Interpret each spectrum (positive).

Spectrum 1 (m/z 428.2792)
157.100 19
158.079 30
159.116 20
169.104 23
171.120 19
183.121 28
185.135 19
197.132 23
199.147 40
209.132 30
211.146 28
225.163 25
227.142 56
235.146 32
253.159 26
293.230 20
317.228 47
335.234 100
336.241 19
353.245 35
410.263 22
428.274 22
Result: The ion is C26H38NO4+. Likely class: Steroids and steroid derivatives. Observed at 4.4 min.
Assigned peaks: m/z 428.274 precursor | m/z 353.245 C24H33O2+ (C2H5NO2 lost) | m/z 335.234 C24H31O+ (C2H7NO3 lost) | m/z 317.228 C24H29+ (C2H9NO4 lost) | m/z 253.159 C18H21O+ (C8H17NO3 lost) | m/z 235.146 C18H19+ (C8H19NO4 lost) | m/z 227.142 C16H19O+ | m/z 225.163 C17H21+ | m/z 211.146 C16H19+ | m/z 209.132 C16H17+ | m/z 199.147 C15H19+ | m/z 197.132 C15H17+ | m/z 159.116 C12H15+ | m/z 158.079 C7H12NO3+ | m/z 157.100 C12H13+

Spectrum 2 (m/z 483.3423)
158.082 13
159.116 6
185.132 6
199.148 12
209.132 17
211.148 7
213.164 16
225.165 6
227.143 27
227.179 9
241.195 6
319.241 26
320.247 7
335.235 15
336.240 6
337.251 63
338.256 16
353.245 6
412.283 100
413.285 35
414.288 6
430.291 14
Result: [M+NH4]+ of C26H43NO6. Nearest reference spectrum glycocholic acid, CC(CCC(=O)NCC(=O)O)C1CCC2C3C(O)CC4CC(O)CCC4(C)C3CC(O)C12C; the fit is partial, so an isomer is as likely. (Steroids and steroid derivatives). Observed at 5.1 min.
Assigned peaks: m/z 430.291 C26H40NO4+ (2 H2O + NH3 lost) | m/z 412.283 C26H38NO3+ (H9NO3 lost) | m/z 319.241 C24H31+ (C2H16N2O6 lost) | m/z 241.195 C18H25+ | m/z 227.179 C17H23+ | m/z 227.143 C16H19O+ | m/z 225.165 C17H21+ | m/z 213.164 C16H21+ | m/z 211.148 C16H19+ | m/z 209.132 C16H17+ | m/z 199.148 C15H19+ | m/z 185.132 C14H17+ | m/z 159.116 C12H15+ | m/z 158.082 C7H12NO3+

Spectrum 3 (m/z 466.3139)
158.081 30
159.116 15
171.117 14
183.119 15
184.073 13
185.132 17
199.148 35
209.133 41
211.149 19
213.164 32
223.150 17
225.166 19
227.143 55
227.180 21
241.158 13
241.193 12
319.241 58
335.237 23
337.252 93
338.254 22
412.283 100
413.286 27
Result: [M+H]+ of glycocholic acid (C26H43NO6); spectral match. C1C2C(C(O)CC3CC(O)CCC32C)C2CCC(C(C)CCC(=O)NCC(=O)O)C2(C)C1O. Belongs to Lipids and lipid-like molecules > Steroids and steroid derivatives. Observed at 5.6 min.
Assigned peaks: m/z 412.283 C26H38NO3+ (3 H2O lost) | m/z 337.252 C24H33O+ (C2H11NO5 lost) | m/z 319.241 C24H31+ (C2H13NO6 lost) | m/z 241.193 C18H25+ | m/z 241.158 C17H21O+ | m/z 227.180 C17H23+ | m/z 227.143 C16H19O+ | m/z 225.166 C17H21+ | m/z 223.150 C17H19+ | m/z 213.164 C16H21+ | m/z 211.149 C16H19+ | m/z 209.133 C16H17+ | m/z 199.148 C15H19+ | m/z 185.132 C14H17+ | m/z 171.117 C13H15+ | m/z 159.116 C12H15+ | m/z 158.081 C7H12NO3+ (piece *C(C)CCC(=O)NCC(=O)O)

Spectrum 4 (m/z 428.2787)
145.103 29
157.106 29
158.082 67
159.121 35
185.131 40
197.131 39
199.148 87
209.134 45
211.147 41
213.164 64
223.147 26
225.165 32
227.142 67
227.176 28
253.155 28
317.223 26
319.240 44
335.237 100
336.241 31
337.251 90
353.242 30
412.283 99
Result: Level 3: related to the [M+H-2H2O]+ ion of glycocholic acid, CC(CCC(=O)NCC(=O)O)C1CCC2C3C(O)CC4CC(O)CCC4(C)C3CC(O)C12C, with -H2 (-2.0157 Da). That gives C26H38NO4+. Treat the relationship as a lead only. Observed at 4.4 min.
Assigned peaks: m/z 337.251 C24H33O+ (C2H5NO3 lost) | m/z 335.237 C24H31O+ (C2H7NO3 lost) | m/z 319.240 C24H31+ (C2H7NO4 lost) | m/z 317.223 C24H29+ (C2H9NO4 lost) | m/z 227.142 C16H19O+ | m/z 225.165 C17H21+ | m/z 223.147 C17H19+ | m/z 213.164 C16H21+ | m/z 211.147 C16H19+ | m/z 209.134 C16H17+ | m/z 199.148 C15H19+ | m/z 197.131 C15H17+ | m/z 185.131 C14H17+ | m/z 158.082 C7H12NO3+

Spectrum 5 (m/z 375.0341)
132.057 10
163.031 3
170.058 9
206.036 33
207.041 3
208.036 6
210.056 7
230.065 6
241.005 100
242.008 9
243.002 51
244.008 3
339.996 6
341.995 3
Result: Level 3: C12H14Cl2FNO4S | [M+NH4]+ | Florfenicol or isomer | C(Cl)(Cl)C(=O)NC(CF)C(O)c1ccc(S(C)(=O)=O)cc1. Compound class: Benzenoids / Benzene and substituted derivatives. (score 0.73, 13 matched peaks). Observed at 3.2 min.
Assigned peaks: m/z 339.996 C12H13Cl2FNO3S+ (H2O + NH3 lost) | m/z 230.065 C10H13FNO2S+ (C2H5Cl2NO2 lost) | m/z 132.057 C6H11ClN+

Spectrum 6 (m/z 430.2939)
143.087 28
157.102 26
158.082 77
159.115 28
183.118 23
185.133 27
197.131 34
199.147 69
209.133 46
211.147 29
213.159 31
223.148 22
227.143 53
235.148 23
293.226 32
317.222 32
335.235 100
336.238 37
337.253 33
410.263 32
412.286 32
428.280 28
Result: The ion is C26H40NO4+. Likely class: Steroids and steroid derivatives. Observed at 4.4 min.
Assigned peaks: m/z 412.286 C26H38NO3+ (H2O lost) | m/z 337.253 C24H33O+ (C2H7NO3 lost) | m/z 335.235 C24H31O+ (C2H9NO3 lost) | m/z 293.226 C22H29+ (C4H11NO4 lost) | m/z 235.148 C18H19+ (C8H21NO4 lost) | m/z 227.143 C16H19O+ | m/z 223.148 C17H19+ | m/z 211.147 C16H19+ | m/z 209.133 C16H17+ | m/z 199.147 C15H19+ | m/z 197.131 C15H17+ | m/z 185.133 C14H17+ | m/z 158.082 C7H12NO3+ | m/z 157.102 C12H13+ | m/z 143.087 C11H11+

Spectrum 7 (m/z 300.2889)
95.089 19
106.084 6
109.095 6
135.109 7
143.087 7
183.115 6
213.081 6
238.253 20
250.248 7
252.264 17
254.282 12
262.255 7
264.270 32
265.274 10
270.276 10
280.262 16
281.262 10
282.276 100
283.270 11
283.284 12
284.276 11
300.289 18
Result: The ion is C18H38NO2+. Observed at 5.2 min.
Assigned peaks: m/z 300.289 precursor | m/z 282.276 C18H36NO+ (H2O lost) | m/z 270.276 C17H36NO+ (CH2O lost) | m/z 264.270 C18H34N+ (2 H2O lost) | m/z 254.282 C17H36N+ (CH2O2 lost) | m/z 238.253 C16H32N+ (C2H6O2 lost)

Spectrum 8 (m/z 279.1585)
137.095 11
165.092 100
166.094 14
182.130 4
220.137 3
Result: Ion C16H23O4+, likely [M+H]+ of C16H22O4; structure open. Observed at 3.8 min.
Assigned peaks: m/z 165.092 C10H13O2+ (C6H10O2 lost) | m/z 137.095 C9H13O+ (C7H10O3 lost)
Candidates for C16H22O4 [M+H]+, with the chance of each: alpha-Cehc, Cc1c(C)c2c(c(C)c1O)CCC(C)(CCC(=O)O)O2 (22%) | Cc1c(C)c2c(c(C)c1O)CC(CC(=O)O)C(C)(C)O2 (15%) | CCC1(C(=O)OC)CCc2c(C)c(O)c(C)c(C)c2O1 (4%) | alpha-tocopheronolactone, Cc1c(C)c(O)c(CCC2(C)CCC(=O)O2)c(C)c1O (4%) | CCOC(=O)C1(C)CCc2c(C)c(O)c(C)c(C)c2O1 (3%) | something else (52%)

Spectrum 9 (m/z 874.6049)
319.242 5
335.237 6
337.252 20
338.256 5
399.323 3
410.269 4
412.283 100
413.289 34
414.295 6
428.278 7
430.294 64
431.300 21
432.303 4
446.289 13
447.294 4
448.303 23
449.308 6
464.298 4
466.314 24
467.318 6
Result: The ion is C50H84NO11+. This ion alone may not settle the call. Observed at 5.0 min.
Assigned peaks: m/z 446.289 C26H40NO5+ | m/z 430.294 C26H40NO4+ | m/z 428.278 C26H38NO4+ | m/z 412.283 C26H38NO3+ | m/z 410.269 C26H36NO3+ | m/z 337.252 C24H33O+ | m/z 335.237 C24H31O+ | m/z 319.242 C24H31+

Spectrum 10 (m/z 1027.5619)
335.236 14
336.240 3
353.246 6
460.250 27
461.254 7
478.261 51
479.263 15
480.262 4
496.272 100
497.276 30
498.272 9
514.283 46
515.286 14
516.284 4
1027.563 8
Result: The ion is C52H87N2O14S2+. Likely class: Steroids and steroid derivatives. Observed at 4.0 min.

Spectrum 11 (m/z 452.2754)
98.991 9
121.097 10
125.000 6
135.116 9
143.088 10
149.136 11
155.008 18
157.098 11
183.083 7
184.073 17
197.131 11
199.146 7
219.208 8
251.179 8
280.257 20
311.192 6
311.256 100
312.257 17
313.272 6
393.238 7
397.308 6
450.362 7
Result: The ion is C21H43NO7P+. Likely class: Glycerophospholipids. Observed at 5.6 min.
Assigned peaks: m/z 393.238 C19H38O6P+ (C2H5NO lost) | m/z 313.272 C19H37O3+ (C2H6NO4P lost) | m/z 311.256 C19H35O3+ (C2H8NO4P lost) | m/z 184.073 C5H15NO4P+ | m/z 135.116 C10H15+ | m/z 125.000 C2H6O4P+

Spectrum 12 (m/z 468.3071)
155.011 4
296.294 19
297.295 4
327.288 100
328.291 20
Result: Lipid: LPE 17:0 (C22H46NO7P, [M+H]+). The spectrum gives chain length, not branching or attachment site. Observed at 6.1 min.
Assigned peaks: m/z 327.288 C20H39O3+ (C2H8NO4P lost) | m/z 296.294 C19H38NO+ (C3H9O6P lost)

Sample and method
Source given for the study: animalia
Instrument: maXis
Preparation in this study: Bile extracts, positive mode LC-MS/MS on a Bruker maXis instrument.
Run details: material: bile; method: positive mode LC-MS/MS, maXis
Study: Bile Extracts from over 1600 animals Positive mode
Keywords: Bile Acids, Animals, Bile Salts
Accession: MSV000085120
